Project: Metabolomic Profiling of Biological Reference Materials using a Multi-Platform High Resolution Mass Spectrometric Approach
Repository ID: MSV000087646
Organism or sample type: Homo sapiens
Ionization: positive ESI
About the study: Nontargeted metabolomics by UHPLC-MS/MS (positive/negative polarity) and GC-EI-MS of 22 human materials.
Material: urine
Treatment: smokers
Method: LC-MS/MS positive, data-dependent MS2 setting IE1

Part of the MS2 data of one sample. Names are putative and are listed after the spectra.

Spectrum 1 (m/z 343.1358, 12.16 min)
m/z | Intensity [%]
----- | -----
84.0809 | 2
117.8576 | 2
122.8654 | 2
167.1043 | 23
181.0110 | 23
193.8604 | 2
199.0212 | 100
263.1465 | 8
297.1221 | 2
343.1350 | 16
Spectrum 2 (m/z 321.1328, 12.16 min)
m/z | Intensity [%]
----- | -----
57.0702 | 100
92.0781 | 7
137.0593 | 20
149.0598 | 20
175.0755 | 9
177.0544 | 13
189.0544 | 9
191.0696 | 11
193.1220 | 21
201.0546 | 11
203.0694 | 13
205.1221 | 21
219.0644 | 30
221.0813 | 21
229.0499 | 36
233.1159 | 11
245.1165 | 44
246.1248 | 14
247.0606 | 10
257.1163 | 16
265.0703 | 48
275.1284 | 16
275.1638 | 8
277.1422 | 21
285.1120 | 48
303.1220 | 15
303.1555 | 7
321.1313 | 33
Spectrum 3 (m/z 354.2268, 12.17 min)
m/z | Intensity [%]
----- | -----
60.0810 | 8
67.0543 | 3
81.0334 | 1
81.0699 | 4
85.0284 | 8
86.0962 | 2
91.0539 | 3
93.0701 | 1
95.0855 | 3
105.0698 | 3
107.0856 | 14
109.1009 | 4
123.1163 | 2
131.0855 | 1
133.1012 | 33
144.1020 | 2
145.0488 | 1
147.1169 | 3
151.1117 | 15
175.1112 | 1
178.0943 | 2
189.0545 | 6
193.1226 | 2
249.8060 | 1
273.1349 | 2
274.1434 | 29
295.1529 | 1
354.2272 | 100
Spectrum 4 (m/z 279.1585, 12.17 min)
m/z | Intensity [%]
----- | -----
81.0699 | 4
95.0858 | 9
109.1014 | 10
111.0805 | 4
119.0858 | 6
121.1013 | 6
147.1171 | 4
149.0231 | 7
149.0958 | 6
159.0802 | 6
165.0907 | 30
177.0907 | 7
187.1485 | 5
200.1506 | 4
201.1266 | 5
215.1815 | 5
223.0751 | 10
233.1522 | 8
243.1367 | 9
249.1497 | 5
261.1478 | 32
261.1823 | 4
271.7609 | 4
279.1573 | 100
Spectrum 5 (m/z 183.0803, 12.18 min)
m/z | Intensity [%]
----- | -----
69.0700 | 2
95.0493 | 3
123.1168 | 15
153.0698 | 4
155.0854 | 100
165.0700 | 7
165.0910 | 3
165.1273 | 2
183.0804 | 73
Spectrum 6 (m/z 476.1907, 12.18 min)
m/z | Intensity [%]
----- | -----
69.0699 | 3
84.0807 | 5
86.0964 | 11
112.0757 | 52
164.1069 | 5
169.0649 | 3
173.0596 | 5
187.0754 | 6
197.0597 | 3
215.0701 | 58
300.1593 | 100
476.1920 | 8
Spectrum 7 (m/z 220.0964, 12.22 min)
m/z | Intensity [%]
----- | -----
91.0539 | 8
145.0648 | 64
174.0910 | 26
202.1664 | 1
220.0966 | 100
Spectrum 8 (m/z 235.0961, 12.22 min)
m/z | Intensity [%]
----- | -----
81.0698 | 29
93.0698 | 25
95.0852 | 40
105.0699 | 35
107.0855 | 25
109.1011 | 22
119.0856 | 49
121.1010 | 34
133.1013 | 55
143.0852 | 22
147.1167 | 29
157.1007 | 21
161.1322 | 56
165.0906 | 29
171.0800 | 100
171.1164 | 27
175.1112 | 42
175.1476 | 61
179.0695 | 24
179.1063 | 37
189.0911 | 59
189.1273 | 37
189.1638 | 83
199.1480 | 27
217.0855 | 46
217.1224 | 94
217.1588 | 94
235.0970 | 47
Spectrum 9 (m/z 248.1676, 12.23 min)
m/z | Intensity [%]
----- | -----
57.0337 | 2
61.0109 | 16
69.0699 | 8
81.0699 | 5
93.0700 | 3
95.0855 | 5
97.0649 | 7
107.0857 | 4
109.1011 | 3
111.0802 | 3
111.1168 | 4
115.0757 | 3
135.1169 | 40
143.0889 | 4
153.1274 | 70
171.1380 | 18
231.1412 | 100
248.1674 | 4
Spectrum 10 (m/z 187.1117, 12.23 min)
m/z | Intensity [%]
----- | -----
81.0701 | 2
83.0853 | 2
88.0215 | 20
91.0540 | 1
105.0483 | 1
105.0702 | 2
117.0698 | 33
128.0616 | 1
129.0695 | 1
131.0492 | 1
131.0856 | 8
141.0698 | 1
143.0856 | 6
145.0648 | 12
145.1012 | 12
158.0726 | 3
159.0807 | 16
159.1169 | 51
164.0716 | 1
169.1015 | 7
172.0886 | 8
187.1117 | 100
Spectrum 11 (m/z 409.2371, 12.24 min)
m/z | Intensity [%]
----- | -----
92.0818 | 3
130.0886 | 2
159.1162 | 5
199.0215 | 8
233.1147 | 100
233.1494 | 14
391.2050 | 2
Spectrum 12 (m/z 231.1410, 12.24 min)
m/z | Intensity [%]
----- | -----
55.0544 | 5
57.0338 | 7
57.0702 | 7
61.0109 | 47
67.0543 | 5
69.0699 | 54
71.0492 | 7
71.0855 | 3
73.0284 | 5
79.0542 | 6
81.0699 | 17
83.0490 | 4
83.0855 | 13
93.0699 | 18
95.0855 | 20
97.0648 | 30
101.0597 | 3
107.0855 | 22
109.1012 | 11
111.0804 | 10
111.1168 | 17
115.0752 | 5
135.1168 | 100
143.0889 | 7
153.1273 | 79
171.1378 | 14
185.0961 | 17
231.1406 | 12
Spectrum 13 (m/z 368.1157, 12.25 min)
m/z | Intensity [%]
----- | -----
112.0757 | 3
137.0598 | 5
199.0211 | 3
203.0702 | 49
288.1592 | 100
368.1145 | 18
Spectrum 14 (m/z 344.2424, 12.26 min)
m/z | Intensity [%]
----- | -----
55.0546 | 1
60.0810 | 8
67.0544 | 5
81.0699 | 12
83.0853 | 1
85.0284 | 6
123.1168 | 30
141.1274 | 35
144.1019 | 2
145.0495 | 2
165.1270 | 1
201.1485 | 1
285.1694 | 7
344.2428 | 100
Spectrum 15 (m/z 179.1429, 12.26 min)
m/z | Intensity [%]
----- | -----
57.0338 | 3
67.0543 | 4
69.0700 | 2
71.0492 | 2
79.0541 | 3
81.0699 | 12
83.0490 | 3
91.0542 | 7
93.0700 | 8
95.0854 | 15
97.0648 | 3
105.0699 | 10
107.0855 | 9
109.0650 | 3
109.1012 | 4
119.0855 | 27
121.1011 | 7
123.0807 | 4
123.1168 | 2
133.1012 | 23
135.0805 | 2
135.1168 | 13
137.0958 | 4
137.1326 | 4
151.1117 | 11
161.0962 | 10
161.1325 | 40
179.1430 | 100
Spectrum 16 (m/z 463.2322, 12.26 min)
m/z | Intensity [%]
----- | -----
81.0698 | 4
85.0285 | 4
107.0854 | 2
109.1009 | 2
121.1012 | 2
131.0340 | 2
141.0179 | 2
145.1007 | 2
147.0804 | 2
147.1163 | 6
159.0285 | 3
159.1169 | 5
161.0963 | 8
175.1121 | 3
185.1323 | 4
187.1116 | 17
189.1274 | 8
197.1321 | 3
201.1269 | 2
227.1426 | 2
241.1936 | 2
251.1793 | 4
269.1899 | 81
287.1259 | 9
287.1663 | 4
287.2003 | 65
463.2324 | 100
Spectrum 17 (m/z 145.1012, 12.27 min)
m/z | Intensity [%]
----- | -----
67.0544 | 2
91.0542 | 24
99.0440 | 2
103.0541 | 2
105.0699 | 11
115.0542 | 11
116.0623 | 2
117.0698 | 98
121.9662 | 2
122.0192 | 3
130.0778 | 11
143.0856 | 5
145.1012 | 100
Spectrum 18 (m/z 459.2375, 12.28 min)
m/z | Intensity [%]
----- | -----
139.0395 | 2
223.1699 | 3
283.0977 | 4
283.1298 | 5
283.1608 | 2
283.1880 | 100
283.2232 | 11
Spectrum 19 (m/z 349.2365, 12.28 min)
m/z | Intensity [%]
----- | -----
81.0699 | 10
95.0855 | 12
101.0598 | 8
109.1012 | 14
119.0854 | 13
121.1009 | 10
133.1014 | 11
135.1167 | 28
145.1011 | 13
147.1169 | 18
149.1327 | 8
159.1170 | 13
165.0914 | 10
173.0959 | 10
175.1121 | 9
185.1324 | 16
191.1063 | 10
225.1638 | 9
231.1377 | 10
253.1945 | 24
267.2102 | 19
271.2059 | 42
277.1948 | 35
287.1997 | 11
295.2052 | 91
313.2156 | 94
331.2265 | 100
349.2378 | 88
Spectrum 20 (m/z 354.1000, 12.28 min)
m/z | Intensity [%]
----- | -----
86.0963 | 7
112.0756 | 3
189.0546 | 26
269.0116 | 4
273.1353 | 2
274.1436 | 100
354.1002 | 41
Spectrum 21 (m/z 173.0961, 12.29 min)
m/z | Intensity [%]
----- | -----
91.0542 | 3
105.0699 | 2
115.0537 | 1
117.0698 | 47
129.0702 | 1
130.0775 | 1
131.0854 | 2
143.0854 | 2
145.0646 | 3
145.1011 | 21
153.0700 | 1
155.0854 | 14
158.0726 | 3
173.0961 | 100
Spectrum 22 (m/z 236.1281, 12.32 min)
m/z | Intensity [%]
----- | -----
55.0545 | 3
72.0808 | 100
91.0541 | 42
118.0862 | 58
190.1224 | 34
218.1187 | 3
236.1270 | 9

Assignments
1 (343.1358): C14H24NaO8+; most likely C14H24O8 as [M+Na]+. No structure assigned.
Ranked candidates for C14H24O8 [M+Na]+: Valproic acid acyl-glucuronide, CCCC(CCC)C(=O)OC1OC(C(=O)O)C(O)C(O)C1O 0.16; Octanoylglucuronide, CCCCCCCC(=O)OC1OC(C(=O)O)C(O)C(O)C1O 0.04; CCCCC(CC)C(=O)OC1OC(C(=O)O)C(O)C(O)C1O 0.04; none of these 0.76
Annotated peaks: 167.1043 C8H16NaO2+; 181.0110 C6H6NaO5+; 199.0212 C6H8NaO6+; 343.1350 C14H24NaO8+ (precursor)
2 (321.1328): C17H21O6+; most likely C17H20O6 as [M+H]+. No structure assigned.
Annotated peaks: 57.0702 C4H9+; 137.0593 C8H9O2+; 149.0598 C9H9O2+; 175.0755 C11H11O2+; 177.0544 C10H9O3+; 189.0544 C11H9O3+; 191.0696 C11H11O3+; 193.1220 C12H17O2+; 201.0546 C12H9O3+; 203.0694 C12H11O3+; 205.1221 C13H17O2+; 219.0644 C12H11O4+; 221.0813 C12H13O4+; 245.1165 C15H17O3+; 246.1248 C15H18O3+•; 247.0606 C13H11O5+; 257.1163 C16H17O3+; 265.0703 C13H13O6+; 275.1284 C16H19O4+; 285.1120 C17H17O4+; 303.1220 C17H19O5+; 321.1313 C17H21O6+ (precursor)
3 (354.2268): Composition C19H32NO5+; not identified further.
Annotated peaks: 60.0810 C3H10N+; 67.0543 C5H7+; 81.0334 C5H5O+; 81.0699 C6H9+; 85.0284 C4H5O2+; 86.0962 C5H12N+; 91.0539 C7H7+; 95.0855 C7H11+; 105.0698 C8H9+; 107.0856 C8H11+; 109.1009 C8H13+; 123.1163 C9H15+; 133.1012 C10H13+; 144.1020 C7H14NO2+; 147.1169 C11H15+; 151.1117 C10H15O+; 175.1112 C12H15O+; 189.0545 C11H9O3+; 193.1226 C12H17O2+; 274.1434 C16H20NO3+; 295.1529 C16H23O5+; 354.2272 C19H32NO5+ (precursor)
4 (279.1585): Unknown.
5 (183.0803): Composition C13H11O+; not identified further.
Annotated peaks: 153.0698 C12H9+; 155.0854 C12H11+; 165.0700 C13H9+; 183.0804 C13H11O+ (precursor)
6 (476.1907): Tentative composition C24H30NO9+.
Annotated peaks: 84.0807 C5H10N+; 86.0964 C5H12N+; 112.0757 C6H10NO+; 164.1069 C10H14NO+; 173.0596 C11H9O2+; 187.0754 C12H11O2+; 215.0701 C13H11O3+; 300.1593 C18H22NO3+; 476.1920 C24H30NO9+ (precursor)
7 (220.0964): Composition C12H14NO3+; not identified further.
Annotated peaks: 91.0539 C7H7+; 145.0648 C10H9O+; 174.0910 C11H12NO+; 220.0966 C12H14NO3+ (precursor)
8 (235.0961): Composition C13H15O4+; not identified further.
Annotated peaks: 81.0698 C6H9+; 93.0698 C7H9+; 95.0852 C7H11+; 105.0699 C8H9+; 107.0855 C8H11+; 119.0856 C9H11+; 121.1010 C9H13+; 133.1013 C10H13+; 143.0852 C11H11+; 147.1167 C11H15+; 157.1007 C12H13+; 165.0906 C10H13O2+; 171.0800 C12H11O+; 179.0695 C10H11O3+; 179.1063 C11H15O2+; 189.0911 C12H13O2+; 217.0855 C13H13O3+; 235.0970 C13H15O4+ (precursor)
9 (248.1676): Composition C12H26NO2S+; not identified further.
Annotated peaks: 61.0109 C2H5S+; 69.0699 C5H9+; 81.0699 C6H9+; 95.0855 C7H11+; 97.0649 C6H9O+; 111.1168 C8H15+; 135.1169 C10H15+; 143.0889 C8H15S+; 153.1274 C10H17O+; 171.1380 C10H19O2+; 231.1412 C12H23O2S+; 248.1674 C12H26NO2S+ (precursor)
10 (187.1117): Composition C13H15O+; not identified further. Co-elutes with 16, which gives this ion as a fragment: possibly formed in the source.
Annotated peaks: 81.0701 C6H9+; 83.0853 C6H11+; 105.0702 C8H9+; 117.0698 C9H9+; 131.0856 C10H11+; 143.0856 C11H11+; 145.0648 C10H9O+; 145.1012 C11H13+; 159.0807 C11H11O+; 159.1169 C12H15+; 169.1015 C13H13+; 172.0886 C12H12O+•; 187.1117 C13H15O+ (precursor)
11 (409.2371): Unknown.
12 (231.1410): Composition C12H23O2S+; not identified further.
Annotated peaks: 55.0544 C4H7+; 57.0338 C3H5O+; 57.0702 C4H9+; 61.0109 C2H5S+; 67.0543 C5H7+; 69.0699 C5H9+; 71.0492 C4H7O+; 73.0284 C3H5O2+; 79.0542 C6H7+; 81.0699 C6H9+; 83.0490 C5H7O+; 83.0855 C6H11+; 93.0699 C7H9+; 95.0855 C7H11+; 97.0648 C6H9O+; 107.0855 C8H11+; 109.1012 C8H13+; 111.0804 C7H11O+; 111.1168 C8H15+; 115.0752 C6H11O2+; 135.1168 C10H15+; 143.0889 C8H15S+; 153.1273 C10H17O+; 171.1378 C10H19O2+; 231.1406 C12H23O2S+ (precursor)
13 (368.1157): C17H22NO6S+; most likely C17H21NO6S as [M+H]+. No structure assigned.
Ranked candidates for C17H21NO6S [M+H]+: COc1cc(C=CC=CC(=O)N2CCCCC2)ccc1OS(=O)(=O)O (in silico) 0.21; none of these 0.79
Annotated peaks: 137.0598 C8H9O2+; 203.0702 C12H11O3+; 288.1592 C17H22NO3+; 368.1145 C17H22NO6S+ (precursor)
14 (344.2424): Composition C18H34NO5+; not identified further.
Annotated peaks: 60.0810 C3H10N+; 67.0544 C5H7+; 81.0699 C6H9+; 85.0284 C4H5O2+; 123.1168 C9H15+; 141.1274 C9H17O+; 144.1019 C7H14NO2+; 145.0495 C6H9O4+; 285.1694 C15H25O5+; 344.2428 C18H34NO5+ (precursor)
15 (179.1429): Composition C12H19O+; not identified further.
Annotated peaks: 57.0338 C3H5O+; 67.0543 C5H7+; 69.0700 C5H9+; 71.0492 C4H7O+; 79.0541 C6H7+; 81.0699 C6H9+; 83.0490 C5H7O+; 91.0542 C7H7+; 93.0700 C7H9+; 95.0854 C7H11+; 97.0648 C6H9O+; 105.0699 C8H9+; 107.0855 C8H11+; 109.0650 C7H9O+; 109.1012 C8H13+; 119.0855 C9H11+; 121.1011 C9H13+; 123.0807 C8H11O+; 123.1168 C9H15+; 133.1012 C10H13+; 135.0805 C9H11O+; 135.1168 C10H15+; 137.0958 C9H13O+; 137.1326 C10H17+; 151.1117 C10H15O+; 161.1325 C12H17+; 179.1430 C12H19O+ (precursor)
16 (463.2322): Composition C25H35O8+; not identified further.
Ranked candidates for C25H34O8 [M+H]+: 6-dehydrotestosterone 17-glucosiduronic acid, CC12CCC(=O)C=C1C=CC1C2CCC2(C)C(OC3OC(C(=O)O)C(O)C(O)C3O)CCC12 0.15; CC12CCC3C(CC=C4C=C(OC5OC(C(=O)O)C(O)C(O)C5O)CCC43C)C1CCC2=O 0.07; none of these 0.78
Annotated peaks: 81.0698 C6H9+; 85.0285 C4H5O2+; 147.1163 C11H15+; 159.1169 C12H15+; 161.0963 C11H13O+; 185.1323 C14H17+; 187.1116 C13H15O+; 189.1274 C13H17O+; 251.1793 C19H23+; 269.1899 C19H25O+; 287.2003 C19H27O2+; 463.2324 C25H35O8+ (precursor)
17 (145.1012): Composition C11H13+; not identified further.
Annotated peaks: 91.0542 C7H7+; 105.0699 C8H9+; 115.0542 C9H7+; 117.0698 C9H9+; 130.0778 C10H10+•; 145.1012 C11H13+ (precursor)
18 (459.2375): No annotation.
19 (349.2365): Composition C21H33O4+; not identified further. Likely class: Steroids and steroid derivatives.
Annotated peaks: 81.0699 C6H9+; 95.0855 C7H11+; 101.0598 C5H9O2+; 109.1012 C8H13+; 119.0854 C9H11+; 121.1009 C9H13+; 133.1014 C10H13+; 135.1167 C10H15+; 145.1011 C11H13+; 147.1169 C11H15+; 149.1327 C11H17+; 159.1170 C12H15+; 165.0914 C10H13O2+; 173.0959 C12H13O+; 175.1121 C12H15O+; 185.1324 C14H17+; 191.1063 C12H15O2+; 231.1377 C15H19O2+; 253.1945 C19H25+; 267.2102 C20H27+; 271.2059 C19H27O+; 277.1948 C21H25+; 287.1997 C19H27O2+; 295.2052 C21H27O+; 313.2156 C21H29O2+; 331.2265 C21H31O3+; 349.2378 C21H33O4+ (precursor)
20 (354.1000): C16H20NO6S+; most likely C16H19NO6S as [M+H]+. No structure assigned.
Ranked candidates for C16H19NO6S [M+H]+: O=C(C=CC=Cc1ccc(OS(=O)(=O)O)c(O)c1)N1CCCCC1 (in silico) 0.08; O=C(C=CC=Cc1ccc(O)c(OS(=O)(=O)O)c1)N1CCCCC1 (in silico) 0.07; none of these 0.85
Annotated peaks: 86.0963 C5H12N+; 189.0546 C11H9O3+; 274.1436 C16H20NO3+; 354.1002 C16H20NO6S+ (precursor)
21 (173.0961): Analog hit: 4-Phenyl-3-buten-2-one | CC(=O)C=Cc1ccccc1 | [M+H]+ | delta +26.0157 | +C2H2. Ion C12H13O+, neutral C12H12O. Reads as C2H2 more (two carbons and a double bond). The scaffold is a hypothesis.
Annotated peaks: 91.0542 C7H7+; 105.0699 C8H9+; 115.0537 C9H7+; 117.0698 C9H9+; 129.0702 C10H9+; 131.0854 C10H11+; 143.0854 C11H11+; 145.0646 C10H9O+; 145.1011 C11H13+; 155.0854 C12H11+; 173.0961 C12H13O+ (precursor)
22 (236.1281): Level 2: C13H17NO3 | [M+H]+ | CC(C)C(NC(=O)Cc1ccccc1)C(=O)O.
Annotated peaks: 55.0545 C4H7+; 72.0808 C4H10N+ valine immonium; 91.0541 C7H7+ benzyl/tropylium; 118.0862 C5H12NO2+ from *NC(C(=O)O)C(C)C; 190.1224 C12H16NO+; 236.1270 C13H18NO3+ (precursor)
